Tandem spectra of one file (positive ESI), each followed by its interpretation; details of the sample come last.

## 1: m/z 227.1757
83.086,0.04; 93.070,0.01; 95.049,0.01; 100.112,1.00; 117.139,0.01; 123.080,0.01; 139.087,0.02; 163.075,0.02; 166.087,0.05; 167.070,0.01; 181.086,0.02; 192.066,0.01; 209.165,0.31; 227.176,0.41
The ion is C12H23N2O2+. Estimated probability 1.00. Observed at 2.8 min.
Peaks:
227.176: C12H23N2O2+ precursor
209.165: C12H21N2O+ loss of H2O
100.112: C6H14N+

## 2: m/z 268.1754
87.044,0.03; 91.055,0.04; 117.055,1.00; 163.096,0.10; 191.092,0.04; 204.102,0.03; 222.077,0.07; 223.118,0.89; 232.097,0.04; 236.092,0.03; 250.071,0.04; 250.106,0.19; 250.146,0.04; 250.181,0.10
Likely formula C11H22O6 ([M+NH4]+, ion C11H26NO6+). Likely class: Carboxylic acids and derivatives. Estimated probability 0.96. Observed at 2.8 min.
Peaks:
223.118: C9H19O6+ loss of C2H7N
191.092: C8H15O5+ loss of C3H11NO
163.096: C7H15O4+
117.055: C5H9O3+
Possible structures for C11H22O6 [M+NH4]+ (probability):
methyl 2-[2-[2-(2-ethoxyethoxy)ethoxy]ethoxy]acetate, CCOCCOCCOCCOCC(=O)OC, p=11%
not listed, p=89%

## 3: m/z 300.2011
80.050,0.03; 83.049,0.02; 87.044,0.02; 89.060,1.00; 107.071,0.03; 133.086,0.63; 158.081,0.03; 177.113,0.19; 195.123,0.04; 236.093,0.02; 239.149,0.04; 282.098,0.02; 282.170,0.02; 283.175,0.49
[M+NH4]+ of C12H26O7: Hexaethylene glycol, OCCOCCOCCOCCOCCOCCO. Likely class: Organooxygen compounds. Estimated probability 0.95. Observed at 2.8 min.
Peaks:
283.175: C12H27O7+ loss of NH3
195.123: C8H19O5+ (piece *OCCOCCOCCOCCO)
133.086: C6H13O3+ (piece *CCOCCOCCO)
89.060: C4H9O2+ (piece *CCOCCO)
Possible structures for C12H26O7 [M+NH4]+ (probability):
Hexaethylene glycol, OCCOCCOCCOCCOCCOCCO, p=95%
not listed, p=5%

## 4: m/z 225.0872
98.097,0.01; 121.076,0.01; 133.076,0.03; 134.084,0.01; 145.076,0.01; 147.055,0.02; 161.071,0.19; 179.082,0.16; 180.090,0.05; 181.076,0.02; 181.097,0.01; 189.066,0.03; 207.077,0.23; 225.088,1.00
Likely formula C10H12N2O4 ([M+H]+, ion C10H13N2O4+). Estimated probability 0.90. Observed at 3.0 min.
Peaks:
225.088: C10H13N2O4+ precursor
207.077: C10H11N2O3+ loss of H2O
189.066: C10H9N2O2+ loss of 2 H2O
180.090: C9H12N2O2+•
179.082: C9H11N2O2+ loss of CH2O2
161.071: C9H9N2O+ loss of CH2O2 + H2O
147.055: C8H7N2O+ loss of C2H6O3
133.076: C8H9N2+ loss of C2H4O4
121.076: C7H9N2+

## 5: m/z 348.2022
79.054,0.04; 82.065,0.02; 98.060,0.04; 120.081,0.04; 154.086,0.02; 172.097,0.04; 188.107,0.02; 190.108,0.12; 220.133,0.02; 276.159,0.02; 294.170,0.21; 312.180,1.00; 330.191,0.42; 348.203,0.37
Likely formula C16H29NO7 ([M+H]+, ion C16H30NO7+). Estimated probability 0.93. Observed at 2.7 min.
Peaks:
348.203: C16H30NO7+ precursor
330.191: C16H28NO6+ loss of H2O
312.180: C16H26NO5+ loss of 2 H2O
294.170: C16H24NO4+ loss of 3 H2O
190.108: C8H16NO4+

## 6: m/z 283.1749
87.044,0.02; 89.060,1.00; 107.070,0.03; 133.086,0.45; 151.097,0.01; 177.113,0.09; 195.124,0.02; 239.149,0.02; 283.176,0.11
[M+H]+ of Hexaethylene glycol (C12H26O7); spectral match. OCCOCCOCCOCCOCCOCCO. Belongs to Organic oxygen compounds > Organooxygen compounds. Observed at 2.9 min.
Peaks:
283.176: C12H27O7+ precursor
239.149: C10H23O6+ loss of C2H4O
177.113: C8H17O4+ (piece *CCOCCOCCOCCO)
151.097: C6H15O4+ (piece *OCCOCCOCCO)
133.086: C6H13O3+ (piece *CCOCCOCCO)
89.060: C4H9O2+ (piece *CCOCCO)
87.044: C4H7O2+

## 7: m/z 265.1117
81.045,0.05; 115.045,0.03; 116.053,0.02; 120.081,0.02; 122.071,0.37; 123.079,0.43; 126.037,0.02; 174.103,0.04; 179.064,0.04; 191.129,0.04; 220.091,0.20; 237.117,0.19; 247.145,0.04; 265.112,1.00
The ion is C12H17N4OS+. Estimated probability 0.93. Observed at 3.0 min.
Peaks:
265.112: C12H17N4OS+ precursor
237.117: C11H17N4S+ loss of CO
220.091: C11H14N3S+ loss of CH3NO
191.129: C10H15N4+ loss of C2H2OS
179.064: C9H11N2S+ loss of C3H6N2O
174.103: C10H12N3+ loss of C2H5NOS
126.037: C6H8NS+
123.079: C6H9N3+•
122.071: C6H8N3+
120.081: C8H10N+
116.053: C5H10NS+
81.045: C4H5N2+

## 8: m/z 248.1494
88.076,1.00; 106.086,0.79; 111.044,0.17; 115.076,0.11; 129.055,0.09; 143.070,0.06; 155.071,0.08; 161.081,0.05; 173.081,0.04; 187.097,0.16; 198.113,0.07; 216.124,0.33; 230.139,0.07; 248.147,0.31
Likely formula C11H21NO5 ([M+H]+, ion C11H22NO5+). Estimated probability 1.00. Observed at 3.1 min.
Peaks:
248.147: C11H22NO5+ precursor
230.139: C11H20NO4+ loss of H2O
216.124: C10H18NO4+ loss of CH4O
198.113: C10H16NO3+ loss of CH6O2
187.097: C9H15O4+ loss of C2H7NO
173.081: C8H13O4+ loss of C3H9NO
161.081: C7H13O4+ loss of C4H9NO
155.071: C8H11O3+ loss of C3H11NO2
143.070: C7H11O3+
129.055: C6H9O3+
115.076: C6H11O2+
111.044: C6H7O2+
106.086: C4H12NO2+
88.076: C4H10NO+
Possible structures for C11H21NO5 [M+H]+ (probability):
7-[bis(2-hydroxyethyl)amino]-7-oxoheptanoic acid, O=C(O)CCCCCC(=O)N(CCO)CCO, p=8%
O=C(O)CCCCCC(=O)OCCNCCO (in silico), p=6%
not listed, p=86%

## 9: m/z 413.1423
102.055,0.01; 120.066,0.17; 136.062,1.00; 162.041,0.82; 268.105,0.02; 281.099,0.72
[M+H]+, C15H20N6O8, CC(O)C(NC(=O)Nc1ncnc2c1ncn2C1OC(CO)C(O)C1O)C(=O)O, N6-Threonylcarbamoyladenosine [level 2]. Compound class: Purine nucleosides. Observed at 3.0 min.
Peaks:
281.099: C10H13N6O4+ (piece *n1cnc2c(NC(=O)NC(C(=O)O)C(C)O)ncnc21)
162.041: C6H4N5O+
136.062: C5H6N5+ protonated adenine
120.066: C4H10NO3+ (piece *NC(C(=O)O)C(C)O)
102.055: C4H8NO2+

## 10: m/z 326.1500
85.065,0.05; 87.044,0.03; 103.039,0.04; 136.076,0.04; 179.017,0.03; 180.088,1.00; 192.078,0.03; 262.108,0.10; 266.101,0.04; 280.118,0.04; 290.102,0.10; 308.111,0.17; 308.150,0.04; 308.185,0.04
Unknown. Observed at 3.0 min.

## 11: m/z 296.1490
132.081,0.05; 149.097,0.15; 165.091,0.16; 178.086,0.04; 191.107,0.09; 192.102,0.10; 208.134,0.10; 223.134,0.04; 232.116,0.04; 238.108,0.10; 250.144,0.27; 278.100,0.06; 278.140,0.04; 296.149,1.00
Likely formula C15H21NO5 ([M+H]+, ion C15H22NO5+). Estimated probability 0.88. Observed at 3.1 min.
Peaks:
296.149: C15H22NO5+ precursor
278.140: C15H20NO4+ loss of H2O
250.144: C14H20NO3+ loss of CH2O2
238.108: C12H16NO4+ loss of C3H6O
223.134: C13H19O3+ loss of C2H3NO2
208.134: C12H18NO2+ loss of C3H4O3
192.102: C11H14NO2+
191.107: C12H15O2+
178.086: C10H12NO2+
165.091: C10H13O2+
149.097: C10H13O+
132.081: C9H10N+

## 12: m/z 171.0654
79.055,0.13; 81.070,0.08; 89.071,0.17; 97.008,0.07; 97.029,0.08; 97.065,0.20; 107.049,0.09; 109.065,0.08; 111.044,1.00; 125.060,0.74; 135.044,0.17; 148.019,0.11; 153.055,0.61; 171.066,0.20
The ion is C8H11O4+. Estimated probability 1.00. Observed at 2.9 min.
Peaks:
171.066: C8H11O4+ precursor
153.055: C8H9O3+ loss of H2O
135.044: C8H7O2+ loss of 2 H2O
125.060: C7H9O2+ loss of CH2O2
111.044: C6H7O2+ loss of C2H4O2
109.065: C7H9O+ loss of CH2O3
107.049: C7H7O+ loss of CH2O2 + H2O
97.065: C6H9O+ loss of C2H2O3
97.029: C5H5O2+ loss of C3H6O2
81.070: C6H9+ loss of C2H2O4
79.055: C6H7+ loss of C2H4O4

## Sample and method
Sample origin: Pseudo-nitzschia galaxiae
MS platform: Q-Exactive
Material: culture dissolved organic matter
Extract: filtered (DOM)
Title: Pseudonitzschia Metabolomes
Tags: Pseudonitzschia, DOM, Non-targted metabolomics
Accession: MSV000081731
